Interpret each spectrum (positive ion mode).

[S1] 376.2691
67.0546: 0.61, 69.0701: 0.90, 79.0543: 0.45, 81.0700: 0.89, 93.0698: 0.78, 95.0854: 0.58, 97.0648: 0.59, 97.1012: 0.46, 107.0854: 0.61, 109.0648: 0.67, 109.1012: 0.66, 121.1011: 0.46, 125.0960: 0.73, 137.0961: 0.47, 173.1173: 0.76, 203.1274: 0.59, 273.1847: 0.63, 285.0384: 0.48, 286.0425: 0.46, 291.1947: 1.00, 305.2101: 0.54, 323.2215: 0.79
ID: Likely formula C19H34O6 ([M+NH4]+, ion C19H38NO6+). RT 178 s.

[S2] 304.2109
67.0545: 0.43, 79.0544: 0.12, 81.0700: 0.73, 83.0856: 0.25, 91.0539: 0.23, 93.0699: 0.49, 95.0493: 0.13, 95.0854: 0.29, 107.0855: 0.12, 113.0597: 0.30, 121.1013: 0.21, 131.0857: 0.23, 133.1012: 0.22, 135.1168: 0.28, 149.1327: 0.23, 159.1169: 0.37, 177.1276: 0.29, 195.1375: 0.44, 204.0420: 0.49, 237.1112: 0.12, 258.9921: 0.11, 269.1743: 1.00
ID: Likely formula C15H26O5 ([M+NH4]+, ion C15H30NO5+). RT 178 s.

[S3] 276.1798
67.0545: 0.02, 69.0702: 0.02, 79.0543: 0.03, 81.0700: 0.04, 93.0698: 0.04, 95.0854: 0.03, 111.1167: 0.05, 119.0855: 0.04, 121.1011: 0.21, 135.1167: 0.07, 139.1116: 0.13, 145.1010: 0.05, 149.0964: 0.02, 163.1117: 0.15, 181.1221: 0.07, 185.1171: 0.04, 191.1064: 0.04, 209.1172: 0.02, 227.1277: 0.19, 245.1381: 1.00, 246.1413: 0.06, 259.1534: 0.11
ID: The ion is C13H26NO5+. RT 178 s.

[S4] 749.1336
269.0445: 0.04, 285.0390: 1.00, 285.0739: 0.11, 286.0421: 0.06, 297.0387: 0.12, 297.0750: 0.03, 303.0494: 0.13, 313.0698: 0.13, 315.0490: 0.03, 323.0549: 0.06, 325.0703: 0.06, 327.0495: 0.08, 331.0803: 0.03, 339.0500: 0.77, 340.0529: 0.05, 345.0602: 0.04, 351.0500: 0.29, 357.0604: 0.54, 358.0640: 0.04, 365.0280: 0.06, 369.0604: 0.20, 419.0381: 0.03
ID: The ion is C36H29O18+. RT 180 s.

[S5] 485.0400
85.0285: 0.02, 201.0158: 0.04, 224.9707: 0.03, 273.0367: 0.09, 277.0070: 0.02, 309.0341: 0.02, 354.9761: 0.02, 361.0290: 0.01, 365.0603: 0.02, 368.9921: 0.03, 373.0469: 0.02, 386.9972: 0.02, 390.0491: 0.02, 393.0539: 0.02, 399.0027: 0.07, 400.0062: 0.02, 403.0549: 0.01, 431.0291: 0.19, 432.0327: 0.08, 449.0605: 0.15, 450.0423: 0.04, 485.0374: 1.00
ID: No confident match or formula. RT 181 s.

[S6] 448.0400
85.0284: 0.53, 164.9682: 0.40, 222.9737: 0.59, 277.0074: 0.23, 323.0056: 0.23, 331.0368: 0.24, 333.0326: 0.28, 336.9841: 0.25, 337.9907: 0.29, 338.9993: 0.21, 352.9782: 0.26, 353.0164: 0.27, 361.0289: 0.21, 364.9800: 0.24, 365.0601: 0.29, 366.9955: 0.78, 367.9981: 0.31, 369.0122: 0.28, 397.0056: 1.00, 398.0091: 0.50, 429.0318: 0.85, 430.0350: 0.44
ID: No annotation. RT 181 s.

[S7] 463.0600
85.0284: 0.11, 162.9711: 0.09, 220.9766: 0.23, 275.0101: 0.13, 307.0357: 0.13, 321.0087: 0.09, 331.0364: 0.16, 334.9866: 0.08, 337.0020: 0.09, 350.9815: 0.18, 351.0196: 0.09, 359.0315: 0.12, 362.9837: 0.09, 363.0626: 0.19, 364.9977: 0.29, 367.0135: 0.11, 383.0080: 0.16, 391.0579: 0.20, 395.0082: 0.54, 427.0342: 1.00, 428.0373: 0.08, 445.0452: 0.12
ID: Unassigned. RT 182 s.

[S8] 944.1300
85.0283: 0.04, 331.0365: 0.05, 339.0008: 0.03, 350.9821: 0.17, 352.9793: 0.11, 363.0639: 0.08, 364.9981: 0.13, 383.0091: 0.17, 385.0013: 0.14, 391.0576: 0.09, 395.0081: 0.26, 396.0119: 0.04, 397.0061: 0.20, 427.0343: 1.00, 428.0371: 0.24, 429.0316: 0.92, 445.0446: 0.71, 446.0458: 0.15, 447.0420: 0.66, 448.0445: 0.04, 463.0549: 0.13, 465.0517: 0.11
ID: Unknown. RT 182 s.

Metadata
Source given for the study: environmental samples
Acquired on: Q Exactive
Preparation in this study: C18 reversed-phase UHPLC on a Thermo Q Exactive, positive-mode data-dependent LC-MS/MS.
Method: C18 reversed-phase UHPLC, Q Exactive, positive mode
Dataset: EMP 500 Metabolomics
Tags: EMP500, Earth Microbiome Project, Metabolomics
